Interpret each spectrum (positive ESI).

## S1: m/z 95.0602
+++ (over 50%) at m/z 95.0603 [C5H7N2+ precursor].
++ (10 to 50%) at m/z 51.9953, 53.9977, 54.0342 [C3H4N+], 67.0544, 68.0496 [C4H6N+].
+ (up to 10%) at m/z 74.9893.
Composition C5H7N2+; not identified further. Retention 16.4 min.

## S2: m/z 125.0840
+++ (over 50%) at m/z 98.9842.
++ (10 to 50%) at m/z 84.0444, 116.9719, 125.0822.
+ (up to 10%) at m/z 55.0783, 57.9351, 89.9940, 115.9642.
No annotation. Retention 16.8 min.

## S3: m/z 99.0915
+++ (over 50%) at m/z 56.0499 [C3H6N+], 57.9350, 82.0651 [C5H8N+], 99.0915 [C5H11N2+ precursor].
++ (10 to 50%) at m/z 97.0092.
Composition C5H11N2+; not identified further. Retention 17.1 min.

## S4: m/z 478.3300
+++ (over 50%) at m/z 478.3291 [C24H49NO6P+ precursor].
++ (10 to 50%) at m/z 86.0964 [C5H12N+], 419.2551 [C21H40O6P+].
+ (up to 10%) at m/z 57.0702 [C4H9+], 67.0544, 69.0698, 71.0731, 71.0855 [C5H11+], 81.0697, 83.0854, 85.1010, 95.0856, 104.1069 [C5H14NO+], 124.9996 [C2H6O4P+], 163.0154 [C5H8O4P+], 181.0265 [C5H10O5P+], 184.0735 [C5H15NO4P+], 239.2367, 337.2733 [C21H37O3+].
Lipid LPC 16:0 (C24H50NO7P, [M+H-H2O]+); chains and positions are not fixed. Retention 18.0 min.

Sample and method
Organism or sample type: Homo sapiens
Method: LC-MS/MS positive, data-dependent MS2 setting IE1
Material: serum (reference material SRM 971)
Project: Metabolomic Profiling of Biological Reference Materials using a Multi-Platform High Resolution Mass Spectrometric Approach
